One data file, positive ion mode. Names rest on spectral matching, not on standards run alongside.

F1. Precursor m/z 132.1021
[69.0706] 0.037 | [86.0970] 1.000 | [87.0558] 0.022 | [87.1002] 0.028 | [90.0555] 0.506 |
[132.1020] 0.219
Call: The ion is C6H14NO2+. Retention 99 s.
Fragment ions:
  86.0970: C5H12N+ loss of CH2O2
  90.0555: C3H8NO2+ loss of C3H6
  132.1020: C6H14NO2+ precursor

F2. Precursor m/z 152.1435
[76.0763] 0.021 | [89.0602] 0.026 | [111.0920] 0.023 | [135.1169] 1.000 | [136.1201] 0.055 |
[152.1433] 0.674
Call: The ion is C10H18N+. Retention 101 s.
Fragment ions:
  135.1169: C10H15+ loss of NH3
  152.1433: C10H18N+ precursor

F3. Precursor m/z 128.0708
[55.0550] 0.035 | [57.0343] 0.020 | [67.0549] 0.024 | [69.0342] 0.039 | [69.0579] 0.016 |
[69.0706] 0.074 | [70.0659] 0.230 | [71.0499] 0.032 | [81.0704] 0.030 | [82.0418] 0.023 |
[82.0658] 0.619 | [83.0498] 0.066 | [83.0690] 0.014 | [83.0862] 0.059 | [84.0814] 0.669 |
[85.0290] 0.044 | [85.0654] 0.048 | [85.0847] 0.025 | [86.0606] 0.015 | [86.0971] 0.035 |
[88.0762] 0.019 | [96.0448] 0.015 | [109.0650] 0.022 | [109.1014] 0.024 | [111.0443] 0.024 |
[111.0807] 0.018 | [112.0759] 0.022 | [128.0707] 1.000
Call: The ion is C6H10NO2+. Retention 112 s.
Fragment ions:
  55.0550: C4H7+ loss of C2H3NO2
  69.0342: C4H5O+ loss of C2H5NO
  69.0706: C5H9+ loss of CHNO2
  70.0659: C4H8N+ loss of C2H2O2
  71.0499: C4H7O+ loss of C2H3NO
  82.0658: C5H8N+ loss of CH2O2
  83.0498: C5H7O+ loss of CH3NO
  84.0814: C5H10N+ loss of CO2
  85.0290: C4H5O2+ loss of C2H5N
  85.0654: C5H9O+ loss of HNCO
  128.0707: C6H10NO2+ precursor

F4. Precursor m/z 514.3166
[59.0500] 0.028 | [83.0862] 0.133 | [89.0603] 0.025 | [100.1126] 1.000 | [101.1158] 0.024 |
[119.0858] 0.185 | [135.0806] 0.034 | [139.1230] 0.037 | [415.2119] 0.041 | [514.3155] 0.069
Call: Best ion formula, uncertain: C30H44NO6+. Retention 124 s.
Fragment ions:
  83.0862: C6H11+
  100.1126: C6H14N+
  119.0858: C9H11+
  415.2119: C24H31O6+ loss of C6H13N
  514.3155: C30H44NO6+ precursor

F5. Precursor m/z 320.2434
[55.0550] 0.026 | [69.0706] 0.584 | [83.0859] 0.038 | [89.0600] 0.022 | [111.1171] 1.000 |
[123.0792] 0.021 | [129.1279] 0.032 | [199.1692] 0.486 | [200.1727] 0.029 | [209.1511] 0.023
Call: C16H34NO5+; most likely C16H30O5 as [M+NH4]+. No structure assigned. Retention 154 s.
Fragment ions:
  69.0706: C5H9+
  111.1171: C8H15+
  199.1692: C12H23O2+

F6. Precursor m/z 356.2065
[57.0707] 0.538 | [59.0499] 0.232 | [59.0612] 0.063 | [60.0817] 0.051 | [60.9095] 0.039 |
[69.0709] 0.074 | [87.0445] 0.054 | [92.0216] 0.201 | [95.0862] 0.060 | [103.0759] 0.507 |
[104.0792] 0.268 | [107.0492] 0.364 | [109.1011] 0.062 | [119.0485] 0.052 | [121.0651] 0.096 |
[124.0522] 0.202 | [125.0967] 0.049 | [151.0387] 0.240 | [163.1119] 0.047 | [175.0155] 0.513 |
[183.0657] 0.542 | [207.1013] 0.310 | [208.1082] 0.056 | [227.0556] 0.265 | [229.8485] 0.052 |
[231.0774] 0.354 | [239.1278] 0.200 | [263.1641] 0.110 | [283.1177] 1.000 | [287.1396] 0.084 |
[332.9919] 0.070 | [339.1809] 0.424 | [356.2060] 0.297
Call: C18H30NO6+; most likely C18H26O6 as [M+NH4]+. No structure assigned. Retention 173 s.
Fragment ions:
  57.0707: C4H9+
  59.0499: C3H7O+
  69.0709: C5H9+
  87.0445: C4H7O2+
  95.0862: C7H11+
  103.0759: C5H11O2+
  107.0492: C7H7O+
  109.1011: C8H13+
  121.0651: C8H9O+
  124.0522: C7H8O2+•
  125.0967: C8H13O+
  151.0387: C8H7O3+
  163.1119: C11H15O+
  183.0657: C9H11O4+
  227.0556: C10H11O6+
  239.1278: C13H19O4+
  283.1177: C14H19O6+ loss of C4H11N
  339.1809: C18H27O6+ loss of NH3
  356.2060: C18H30NO6+ precursor

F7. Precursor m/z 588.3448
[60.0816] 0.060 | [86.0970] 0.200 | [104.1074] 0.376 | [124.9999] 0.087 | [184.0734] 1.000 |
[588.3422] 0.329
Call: Formula only (level 4): C33H50NO6P, [M+H]+. Retention 186 s.
Fragment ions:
  60.0816: C3H10N+
  86.0970: C5H12N+
  104.1074: C5H14NO+
  124.9999: C2H6O4P+
  184.0734: C5H15NO4P+
  588.3422: C33H51NO6P+ precursor

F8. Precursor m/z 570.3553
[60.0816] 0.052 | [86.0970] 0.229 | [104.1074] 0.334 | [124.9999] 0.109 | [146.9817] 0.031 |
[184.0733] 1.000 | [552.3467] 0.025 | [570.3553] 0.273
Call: The ion is C30H53NO7P+. Retention 201 s.
Fragment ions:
  60.0816: C3H10N+
  86.0970: C5H12N+
  104.1074: C5H14NO+
  124.9999: C2H6O4P+
  184.0733: C5H15NO4P+
  570.3553: C30H53NO7P+ precursor

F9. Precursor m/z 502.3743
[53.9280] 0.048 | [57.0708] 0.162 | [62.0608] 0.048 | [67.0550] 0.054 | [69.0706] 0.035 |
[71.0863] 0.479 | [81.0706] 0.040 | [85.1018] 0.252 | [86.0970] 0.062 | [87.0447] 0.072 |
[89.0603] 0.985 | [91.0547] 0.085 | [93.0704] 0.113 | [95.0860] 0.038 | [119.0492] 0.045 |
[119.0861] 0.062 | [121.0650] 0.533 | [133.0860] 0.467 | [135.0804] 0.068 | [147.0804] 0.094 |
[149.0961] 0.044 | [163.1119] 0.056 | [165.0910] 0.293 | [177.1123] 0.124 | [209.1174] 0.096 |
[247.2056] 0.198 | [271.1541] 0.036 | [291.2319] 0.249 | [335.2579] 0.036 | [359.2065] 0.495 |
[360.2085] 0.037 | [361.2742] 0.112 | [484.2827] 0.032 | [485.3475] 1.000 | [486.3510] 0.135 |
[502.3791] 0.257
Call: The ion is C27H52NO7+. Retention 204 s.
Fragment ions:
  57.0708: C4H9+
  67.0550: C5H7+
  71.0863: C5H11+
  81.0706: C6H9+
  85.1018: C6H13+
  87.0447: C4H7O2+
  91.0547: C7H7+
  93.0704: C7H9+
  119.0492: C8H7O+
  119.0861: C9H11+
  121.0650: C8H9O+
  135.0804: C9H11O+
  147.0804: C10H11O+
  149.0961: C10H13O+
  163.1119: C11H15O+
  165.0910: C10H13O2+
  209.1174: C12H17O3+
  359.2065: C18H31O7+
  485.3475: C27H49O7+ loss of NH3
  502.3791: C27H52NO7+ precursor

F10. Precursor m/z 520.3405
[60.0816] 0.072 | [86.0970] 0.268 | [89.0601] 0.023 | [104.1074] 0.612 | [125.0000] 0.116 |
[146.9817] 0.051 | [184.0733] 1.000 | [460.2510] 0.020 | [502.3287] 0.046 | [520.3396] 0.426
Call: C26H51NO7P+; most likely C26H50NO7P as [M+H]+. No structure assigned. Retention 213 s.
Fragment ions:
  60.0816: C3H10N+
  86.0970: C5H12N+
  104.1074: C5H14NO+
  125.0000: C2H6O4P+
  184.0733: C5H15NO4P+
  520.3396: C26H51NO7P+ precursor

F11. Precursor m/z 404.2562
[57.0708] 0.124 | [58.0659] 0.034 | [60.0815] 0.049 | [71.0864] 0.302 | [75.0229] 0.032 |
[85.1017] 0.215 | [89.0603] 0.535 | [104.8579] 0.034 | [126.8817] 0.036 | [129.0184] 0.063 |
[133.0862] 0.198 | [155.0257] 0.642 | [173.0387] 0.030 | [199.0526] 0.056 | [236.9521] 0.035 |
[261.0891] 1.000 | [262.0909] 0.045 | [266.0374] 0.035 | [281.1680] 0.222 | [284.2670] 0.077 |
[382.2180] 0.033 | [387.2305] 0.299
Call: C21H39ClNO4+; most likely C21H35ClO4 as [M+NH4]+. No structure assigned. Retention 243 s.
Ranked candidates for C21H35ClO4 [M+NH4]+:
  2-[2-[2-(2-chloro-4-nonylphenoxy)ethoxy]ethoxy]ethanol, CCCCCCCCCc1ccc(OCCOCCOCCO)c(Cl)c1, p=0.08
  CCCCCCC(C)(C)c1ccc(OCCOCCOCCO)c(Cl)c1 (in silico), p=0.08
  something else, p=0.84
Fragment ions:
  57.0708: C4H9+
  71.0864: C5H11+
  85.1017: C6H13+
  129.0184: C5H5O4+
  155.0257: C8H8ClO+
  199.0526: C10H12ClO2+
  261.0891: C12H18ClO4+
  387.2305: C21H36ClO4+ loss of NH3

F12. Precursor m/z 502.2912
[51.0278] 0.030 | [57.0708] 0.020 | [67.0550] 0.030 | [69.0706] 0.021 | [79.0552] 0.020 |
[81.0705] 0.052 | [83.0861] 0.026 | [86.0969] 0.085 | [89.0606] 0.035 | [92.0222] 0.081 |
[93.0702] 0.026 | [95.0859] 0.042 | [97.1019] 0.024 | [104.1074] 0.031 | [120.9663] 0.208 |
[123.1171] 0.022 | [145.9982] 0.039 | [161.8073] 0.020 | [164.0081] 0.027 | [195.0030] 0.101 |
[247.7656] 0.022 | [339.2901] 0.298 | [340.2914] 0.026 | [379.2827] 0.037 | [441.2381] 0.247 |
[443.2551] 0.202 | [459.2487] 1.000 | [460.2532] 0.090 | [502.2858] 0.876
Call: Level 3: C23H46NO7P | [M+Na]+ | LPE 18:1 or isomer. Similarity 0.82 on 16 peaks. Retention 255 s.
Fragment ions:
  79.0552: C6H7+
  81.0705: C6H9+
  83.0861: C6H11+
  89.0606: C4H9O2+
  93.0702: C7H9+
  95.0859: C7H11+
  97.1019: C7H13+
  123.1171: C9H15+
  145.9982: C2H6NNaO3P+
  164.0081: C2H8NNaO4P+
  195.0030: C3H9NaO6P+
  339.2901: C21H39O3+
  379.2827: C21H40NaO4+
  441.2381: C21H39NaO6P+ loss of C2H7NO
  459.2487: C21H41NaO7P+ loss of C2H5N

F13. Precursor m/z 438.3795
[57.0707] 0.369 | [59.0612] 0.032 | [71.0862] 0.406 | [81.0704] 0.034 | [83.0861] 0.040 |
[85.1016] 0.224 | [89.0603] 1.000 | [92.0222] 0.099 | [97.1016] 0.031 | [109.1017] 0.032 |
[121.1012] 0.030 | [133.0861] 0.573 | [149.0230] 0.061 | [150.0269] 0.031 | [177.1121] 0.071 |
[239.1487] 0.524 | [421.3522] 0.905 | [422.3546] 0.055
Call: C23H52NO6+; most likely C23H48O6 as [M+NH4]+. No structure assigned. Class: Organooxygen compounds. Retention 255 s.
Ranked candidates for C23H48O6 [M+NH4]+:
  2-[2-[2-[2-(2-tridecoxyethoxy)ethoxy]ethoxy]ethoxy]ethanol, CCCCCCCCCCCCCOCCOCCOCCOCCOCCO, p=0.30
  something else, p=0.70
Fragment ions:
  57.0707: C4H9+
  71.0862: C5H11+
  83.0861: C6H11+
  85.1016: C6H13+

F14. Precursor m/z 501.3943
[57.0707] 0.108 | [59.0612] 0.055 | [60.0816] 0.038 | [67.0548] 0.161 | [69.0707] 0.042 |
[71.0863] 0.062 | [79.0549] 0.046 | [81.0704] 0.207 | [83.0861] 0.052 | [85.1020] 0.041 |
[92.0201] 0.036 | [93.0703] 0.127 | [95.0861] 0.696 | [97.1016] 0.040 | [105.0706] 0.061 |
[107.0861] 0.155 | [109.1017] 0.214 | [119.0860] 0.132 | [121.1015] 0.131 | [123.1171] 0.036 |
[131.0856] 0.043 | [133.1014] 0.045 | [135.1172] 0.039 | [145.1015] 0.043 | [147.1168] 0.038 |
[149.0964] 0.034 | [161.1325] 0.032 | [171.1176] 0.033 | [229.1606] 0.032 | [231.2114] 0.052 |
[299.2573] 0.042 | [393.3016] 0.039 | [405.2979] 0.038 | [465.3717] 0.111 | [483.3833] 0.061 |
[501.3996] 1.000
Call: No confident match or formula. Retention 271 s.

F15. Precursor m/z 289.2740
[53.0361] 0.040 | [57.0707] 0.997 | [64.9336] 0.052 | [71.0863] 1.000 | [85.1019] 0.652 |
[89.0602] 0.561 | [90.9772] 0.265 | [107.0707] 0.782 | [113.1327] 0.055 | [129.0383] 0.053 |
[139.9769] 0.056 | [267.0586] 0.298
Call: C17H37O3+; most likely C17H36O3 as [M+H]+. No structure assigned. Class: Organooxygen compounds. Retention 271 s.
Ranked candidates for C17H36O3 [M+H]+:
  2-(2-tridecoxyethoxy)ethanol, CCCCCCCCCCCCCOCCOCCO, p=0.27
  something else, p=0.73
Fragment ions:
  57.0707: C4H9+
  71.0863: C5H11+
  85.1019: C6H13+
  107.0707: C4H11O3+
  113.1327: C8H17+

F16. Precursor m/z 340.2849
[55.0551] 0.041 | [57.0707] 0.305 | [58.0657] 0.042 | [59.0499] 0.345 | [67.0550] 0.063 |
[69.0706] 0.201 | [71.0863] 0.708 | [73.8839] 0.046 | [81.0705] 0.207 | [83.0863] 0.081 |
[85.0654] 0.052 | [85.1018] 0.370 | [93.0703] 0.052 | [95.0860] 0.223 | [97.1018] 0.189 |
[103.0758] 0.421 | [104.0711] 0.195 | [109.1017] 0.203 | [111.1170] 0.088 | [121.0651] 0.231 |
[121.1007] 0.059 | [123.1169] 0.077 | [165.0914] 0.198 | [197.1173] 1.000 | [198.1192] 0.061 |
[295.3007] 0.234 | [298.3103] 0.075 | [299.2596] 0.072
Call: The ion is C20H38NO3+. Retention 274 s.
Fragment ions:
  55.0551: C4H7+
  57.0707: C4H9+
  59.0499: C3H7O+
  67.0550: C5H7+
  69.0706: C5H9+
  71.0863: C5H11+
  81.0705: C6H9+
  83.0863: C6H11+
  85.0654: C5H9O+
  85.1018: C6H13+
  93.0703: C7H9+
  95.0860: C7H11+
  97.1018: C7H13+
  103.0758: C5H11O2+
  109.1017: C8H13+
  111.1170: C8H15+
  121.0651: C8H9O+
  121.1007: C9H13+
  123.1169: C9H15+
  165.0914: C10H13O2+
  197.1173: C11H17O3+
  299.2596: C18H35O3+ loss of C2H3N

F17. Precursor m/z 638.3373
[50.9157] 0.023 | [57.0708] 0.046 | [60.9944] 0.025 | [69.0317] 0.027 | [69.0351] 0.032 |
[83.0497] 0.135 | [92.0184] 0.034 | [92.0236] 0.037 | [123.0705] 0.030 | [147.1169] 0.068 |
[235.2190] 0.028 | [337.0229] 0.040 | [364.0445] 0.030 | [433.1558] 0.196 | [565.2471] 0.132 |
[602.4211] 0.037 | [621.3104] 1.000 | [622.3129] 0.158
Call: Level 4: C27H53NO14 | [M+Na]+. Retention 277 s.
Fragment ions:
  57.0708: C4H9+
  83.0497: C5H7O+
  147.1169: C11H15+
  433.1558: C15H29O14+
  565.2471: C23H42NaO14+ loss of C4H11N
  621.3104: C27H50NaO14+ loss of NH3

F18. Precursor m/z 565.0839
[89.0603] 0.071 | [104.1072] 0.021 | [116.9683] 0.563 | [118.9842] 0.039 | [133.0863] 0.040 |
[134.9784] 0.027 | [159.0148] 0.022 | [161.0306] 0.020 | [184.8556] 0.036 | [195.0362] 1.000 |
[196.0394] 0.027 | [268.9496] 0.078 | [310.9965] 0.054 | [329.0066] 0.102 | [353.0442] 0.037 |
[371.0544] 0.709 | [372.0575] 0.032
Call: Unassigned. Retention 334 s.

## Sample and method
Species: Homo sapiens
MS platform: Q-Exactive MS
Study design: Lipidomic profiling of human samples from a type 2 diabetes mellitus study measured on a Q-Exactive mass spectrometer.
Project: Lipidomic data of type 2 diabetes mellitus collected via Q-Exactive MS
Accession: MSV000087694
